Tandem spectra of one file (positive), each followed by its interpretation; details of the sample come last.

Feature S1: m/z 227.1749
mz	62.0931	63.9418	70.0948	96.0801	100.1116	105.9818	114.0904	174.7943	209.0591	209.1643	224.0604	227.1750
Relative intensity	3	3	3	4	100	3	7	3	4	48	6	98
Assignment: Ion formula C12H23N2O2+; adduct and structure open. Retention 20.7 min.
Assigned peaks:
  227.1750 C12H23N2O2+ precursor
  209.1643 C12H21N2O+ loss of H2O
  114.0904 C6H12NO+ loss of C6H11NO
  100.1116 C6H14N+ loss of C6H9NO2

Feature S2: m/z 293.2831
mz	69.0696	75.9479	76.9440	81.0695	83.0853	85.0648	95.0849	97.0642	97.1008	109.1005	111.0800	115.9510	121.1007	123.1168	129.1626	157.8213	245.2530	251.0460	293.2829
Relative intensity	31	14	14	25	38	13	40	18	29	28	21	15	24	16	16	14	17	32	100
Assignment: Ion formula C20H37O+; adduct and structure open. Class: Fatty Acyls. Retention 21.5 min.
Assigned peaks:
  293.2829 C20H37O+ precursor
  129.1626 C9H21+ loss of C11H16O
  123.1168 C9H15+ loss of C11H22O
  121.1007 C9H13+ loss of C11H24O
  111.0800 C7H11O+ loss of C13H26
  109.1005 C8H13+ loss of C12H24O
  97.1008 C7H13+ loss of C13H24O
  97.0642 C6H9O+ loss of C14H28
  95.0849 C7H11+ loss of C13H26O
  85.0648 C5H9O+
  83.0853 C6H11+
  81.0695 C6H9+
  69.0696 C5H9+

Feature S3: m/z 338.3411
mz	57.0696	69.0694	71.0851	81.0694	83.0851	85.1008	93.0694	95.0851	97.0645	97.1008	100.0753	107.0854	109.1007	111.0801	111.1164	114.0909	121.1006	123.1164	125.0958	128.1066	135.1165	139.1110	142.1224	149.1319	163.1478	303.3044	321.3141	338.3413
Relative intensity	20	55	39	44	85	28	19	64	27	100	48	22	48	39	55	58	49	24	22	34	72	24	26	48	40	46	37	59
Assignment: C22H43NO, seen as [M+H]+: FA 22:1 amide. Class: fatty acid amide. Retention 21.2 min.
Assigned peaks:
  338.3413 C22H44NO+ precursor
  321.3141 C22H41O+ loss of NH3
  303.3044 C22H39+ loss of H2O + NH3
  163.1478 C12H19+ loss of C10H25NO
  149.1319 C11H17+ loss of C11H27NO
  142.1224 C8H16NO+ loss of C14H28
  139.1110 C9H15O+ loss of C13H29N
  135.1165 C10H15+
  128.1066 C7H14NO+
  125.0958 C8H13O+
  123.1164 C9H15+
  121.1006 C9H13+
  114.0909 C6H12NO+
  111.1164 C8H15+
  111.0801 C7H11O+
  109.1007 C8H13+
  107.0854 C8H11+
  100.0753 C5H10NO+
  97.1008 C7H13+
  97.0645 C6H9O+
  95.0851 C7H11+
  93.0694 C7H9+
  85.1008 C6H13+
  83.0851 C6H11+
  81.0694 C6H9+
  71.0851 C5H11+
  69.0694 C5H9+
  57.0696 C4H9+

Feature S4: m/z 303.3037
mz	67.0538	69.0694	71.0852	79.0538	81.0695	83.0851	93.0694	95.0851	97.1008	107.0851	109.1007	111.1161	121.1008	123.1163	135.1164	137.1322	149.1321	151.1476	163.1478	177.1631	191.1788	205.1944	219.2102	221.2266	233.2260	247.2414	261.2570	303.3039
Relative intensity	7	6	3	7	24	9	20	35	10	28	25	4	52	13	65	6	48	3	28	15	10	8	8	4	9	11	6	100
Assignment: Ion formula C22H39+; adduct and structure open. Possibly formed in the source. Retention 22.2 min.
Assigned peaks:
  303.3039 C22H39+ precursor
  261.2570 C19H33+ loss of C3H6
  247.2414 C18H31+ loss of C4H8
  233.2260 C17H29+ loss of C5H10
  221.2266 C16H29+ loss of C6H10
  219.2102 C16H27+ loss of C6H12
  205.1944 C15H25+ loss of C7H14
  191.1788 C14H23+ loss of C8H16
  177.1631 C13H21+ loss of C9H18
  163.1478 C12H19+ loss of C10H20
  151.1476 C11H19+ loss of C11H20
  149.1321 C11H17+ loss of C11H22
  137.1322 C10H17+ loss of C12H22
  135.1164 C10H15+ loss of C12H24
  123.1163 C9H15+ loss of C13H24
  121.1008 C9H13+ loss of C13H26
  111.1161 C8H15+ loss of C14H24
  109.1007 C8H13+ loss of C14H26
  107.0851 C8H11+ loss of C14H28
  97.1008 C7H13+
  95.0851 C7H11+
  93.0694 C7H9+
  83.0851 C6H11+
  81.0695 C6H9+
  79.0538 C6H7+
  71.0852 C5H11+
  69.0694 C5H9+
  67.0538 C5H7+

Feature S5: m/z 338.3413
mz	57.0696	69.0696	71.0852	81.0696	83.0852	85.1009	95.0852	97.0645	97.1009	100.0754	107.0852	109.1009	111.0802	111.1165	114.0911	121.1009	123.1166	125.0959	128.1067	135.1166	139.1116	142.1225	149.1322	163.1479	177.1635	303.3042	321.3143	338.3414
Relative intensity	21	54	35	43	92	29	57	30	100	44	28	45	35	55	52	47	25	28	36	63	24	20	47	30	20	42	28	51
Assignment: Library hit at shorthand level: FA 22:1 amide | C22H43NO | [M+H]+. Compound class: fatty acid amide. Retention 22.1 min.
Assigned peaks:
  338.3414 C22H44NO+ precursor
  321.3143 C22H41O+ loss of NH3
  303.3042 C22H39+ loss of H2O + NH3
  177.1635 C13H21+ loss of C9H23NO
  163.1479 C12H19+ loss of C10H25NO
  149.1322 C11H17+ loss of C11H27NO
  142.1225 C8H16NO+ loss of C14H28
  139.1116 C9H15O+ loss of C13H29N
  135.1166 C10H15+
  128.1067 C7H14NO+
  125.0959 C8H13O+
  123.1166 C9H15+
  121.1009 C9H13+
  114.0911 C6H12NO+
  111.1165 C8H15+
  111.0802 C7H11O+
  109.1009 C8H13+
  107.0852 C8H11+
  100.0754 C5H10NO+
  97.1009 C7H13+
  97.0645 C6H9O+
  95.0852 C7H11+
  85.1009 C6H13+
  83.0852 C6H11+
  81.0696 C6H9+
  71.0852 C5H11+
  69.0696 C5H9+
  57.0696 C4H9+

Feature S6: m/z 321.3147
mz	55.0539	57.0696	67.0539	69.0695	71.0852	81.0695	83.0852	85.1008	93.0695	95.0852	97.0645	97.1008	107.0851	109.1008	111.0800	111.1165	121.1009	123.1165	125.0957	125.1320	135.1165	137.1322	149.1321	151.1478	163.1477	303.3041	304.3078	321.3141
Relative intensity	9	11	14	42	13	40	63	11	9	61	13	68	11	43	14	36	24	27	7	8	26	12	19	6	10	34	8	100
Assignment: Ion formula C22H41O+; adduct and structure open. Class: Fatty Acyls. Retention 22.1 min.
Assigned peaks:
  321.3141 C22H41O+ precursor
  303.3041 C22H39+ loss of H2O
  163.1477 C12H19+ loss of C10H22O
  151.1478 C11H19+ loss of C11H22O
  149.1321 C11H17+ loss of C11H24O
  137.1322 C10H17+ loss of C12H24O
  135.1165 C10H15+ loss of C12H26O
  125.1320 C9H17+ loss of C13H24O
  125.0957 C8H13O+ loss of C14H28
  123.1165 C9H15+ loss of C13H26O
  121.1009 C9H13+
  111.1165 C8H15+
  111.0800 C7H11O+
  109.1008 C8H13+
  107.0851 C8H11+
  97.1008 C7H13+
  97.0645 C6H9O+
  95.0852 C7H11+
  93.0695 C7H9+
  85.1008 C6H13+
  83.0852 C6H11+
  81.0695 C6H9+
  71.0852 C5H11+
  69.0695 C5H9+
  67.0539 C5H7+
  57.0696 C4H9+
  55.0539 C4H7+

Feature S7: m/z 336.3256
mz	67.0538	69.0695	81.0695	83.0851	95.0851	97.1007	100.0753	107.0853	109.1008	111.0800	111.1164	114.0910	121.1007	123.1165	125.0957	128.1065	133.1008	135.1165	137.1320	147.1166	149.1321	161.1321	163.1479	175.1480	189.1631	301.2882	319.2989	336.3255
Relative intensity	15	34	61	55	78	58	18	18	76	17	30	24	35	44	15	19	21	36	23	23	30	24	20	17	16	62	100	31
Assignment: C22H42NO+; most likely C22H41NO as [M+H]+. No structure assigned. Retention 21.6 min.
Assigned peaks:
  336.3255 C22H42NO+ precursor
  319.2989 C22H39O+ loss of NH3
  301.2882 C22H37+ loss of H2O + NH3
  175.1480 C13H19+ loss of C9H23NO
  163.1479 C12H19+ loss of C10H23NO
  161.1321 C12H17+ loss of C10H25NO
  149.1321 C11H17+ loss of C11H25NO
  147.1166 C11H15+ loss of C11H27NO
  137.1320 C10H17+ loss of C12H25NO
  135.1165 C10H15+
  133.1008 C10H13+
  128.1065 C7H14NO+
  125.0957 C8H13O+
  123.1165 C9H15+
  121.1007 C9H13+
  114.0910 C6H12NO+
  111.1164 C8H15+
  111.0800 C7H11O+
  109.1008 C8H13+
  107.0853 C8H11+
  100.0753 C5H10NO+
  97.1007 C7H13+
  95.0851 C7H11+
  83.0851 C6H11+
  81.0695 C6H9+
  69.0695 C5H9+
  67.0538 C5H7+

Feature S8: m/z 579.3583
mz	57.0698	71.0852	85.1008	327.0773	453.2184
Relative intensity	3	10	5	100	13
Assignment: C36H52O4P+; most likely C36H51O4P as [M+H]+. No structure assigned. Class: Organic phosphoric acids and derivatives. Retention 23.8 min.
Assigned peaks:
  453.2184 C27H34O4P+ loss of C9H18
  327.0773 C18H16O4P+
  85.1008 C6H13+
  71.0852 C5H11+
Possible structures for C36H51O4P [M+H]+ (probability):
  bis(4-nonylphenyl) phenyl phosphate, CCCCCCCCCc1ccc(OP(=O)(Oc2ccccc2)Oc2ccc(CCCCCCCCC)cc2)cc1 (5%)
  bis(2-nonylphenyl) phenyl phosphate, CCCCCCCCCc1ccccc1OP(=O)(Oc1ccccc1)Oc1ccccc1CCCCCCCCC (5%)
  none of these (90%)

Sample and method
Source given for the study: environmental samples
Instrument: Q Exactive
Preparation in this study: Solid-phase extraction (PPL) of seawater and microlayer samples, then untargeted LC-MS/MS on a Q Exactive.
Setting: seaspray mesocosm
Material: sea surface microlayer
Extract: solid-phase extraction (PPL)
Study: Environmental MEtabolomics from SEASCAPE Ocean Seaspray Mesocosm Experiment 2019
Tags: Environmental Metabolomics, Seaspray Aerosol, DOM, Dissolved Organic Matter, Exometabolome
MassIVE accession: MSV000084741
